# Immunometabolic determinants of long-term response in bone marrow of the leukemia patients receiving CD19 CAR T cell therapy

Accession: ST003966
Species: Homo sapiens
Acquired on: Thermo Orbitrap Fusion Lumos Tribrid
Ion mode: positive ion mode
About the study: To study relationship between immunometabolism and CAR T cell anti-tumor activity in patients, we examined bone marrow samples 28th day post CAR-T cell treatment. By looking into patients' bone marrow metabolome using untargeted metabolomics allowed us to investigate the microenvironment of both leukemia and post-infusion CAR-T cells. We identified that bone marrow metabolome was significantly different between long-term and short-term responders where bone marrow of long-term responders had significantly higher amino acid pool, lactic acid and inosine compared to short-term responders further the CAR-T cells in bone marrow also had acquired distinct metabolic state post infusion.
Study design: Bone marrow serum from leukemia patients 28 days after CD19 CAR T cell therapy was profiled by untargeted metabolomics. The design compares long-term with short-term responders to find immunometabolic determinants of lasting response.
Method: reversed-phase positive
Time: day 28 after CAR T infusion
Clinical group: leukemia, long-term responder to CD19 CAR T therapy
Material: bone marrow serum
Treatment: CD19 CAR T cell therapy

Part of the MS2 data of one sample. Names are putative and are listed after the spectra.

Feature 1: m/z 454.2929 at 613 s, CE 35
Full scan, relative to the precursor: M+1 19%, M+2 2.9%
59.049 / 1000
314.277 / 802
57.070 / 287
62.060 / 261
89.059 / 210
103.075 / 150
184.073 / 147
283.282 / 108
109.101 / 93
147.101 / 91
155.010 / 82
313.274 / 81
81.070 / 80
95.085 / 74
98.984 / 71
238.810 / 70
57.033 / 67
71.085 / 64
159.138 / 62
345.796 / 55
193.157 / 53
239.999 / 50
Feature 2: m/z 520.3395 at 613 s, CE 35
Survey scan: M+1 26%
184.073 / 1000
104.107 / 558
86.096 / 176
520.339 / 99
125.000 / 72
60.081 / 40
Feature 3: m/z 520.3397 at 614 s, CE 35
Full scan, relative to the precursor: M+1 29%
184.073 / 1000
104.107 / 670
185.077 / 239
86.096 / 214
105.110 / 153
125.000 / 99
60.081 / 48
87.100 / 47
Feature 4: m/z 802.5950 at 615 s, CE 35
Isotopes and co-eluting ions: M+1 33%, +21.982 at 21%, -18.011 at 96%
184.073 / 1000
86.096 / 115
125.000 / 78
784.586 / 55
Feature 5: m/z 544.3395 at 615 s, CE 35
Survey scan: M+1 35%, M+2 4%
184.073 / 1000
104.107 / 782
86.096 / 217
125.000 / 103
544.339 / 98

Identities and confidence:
1 (454.2929): Composition C21H45NO7P+; not identified further.
Annotated peaks: 184.073 C5H15NO4P+; 159.138 C9H19O2+; 155.010 C3H8O5P+; 147.101 C7H15O3+; 109.101 C8H13+; 103.075 C5H11O2+; 98.984 H4O4P+; 95.085 C7H11+; 89.059 C4H9O2+; 81.070 C6H9+; 71.085 C5H11+; 62.060 C2H8NO+; 59.049 C3H7O+; 57.070 C4H9+; 57.033 C3H5O+
2 (520.3395): LPC 18:2, C26H50NO7P, [M+H]+; lysophosphatidylcholine by its class-specific fragments.
Annotated peaks: 520.339 C26H51NO7P+ (precursor); 184.073 C5H15NO4P+; 125.000 C2H6O4P+; 104.107 C5H14NO+; 86.096 C5H12N+; 60.081 C3H10N+
3 (520.3397): lysophosphatidylcholine; LPC 18:2; C26H50NO7P; [M+H]+.
Annotated peaks: 184.073 C5H15NO4P+; 125.000 C2H6O4P+; 104.107 C5H14NO+; 86.096 C5H12N+; 60.081 C3H10N+
4 (802.5950): [M+H]+ of PC 36:2;O, C44H84NO9P.
Annotated peaks: 184.073 C5H15NO4P+; 125.000 C2H6O4P+; 86.096 C5H12N+
5 (544.3395): [M+H]+ of LPC 20:4, C28H50NO7P (rule-based lipid annotation).
Annotated peaks: 544.339 C28H51NO7P+ (precursor); 184.073 C5H15NO4P+; 125.000 C2H6O4P+; 104.107 C5H14NO+; 86.096 C5H12N+
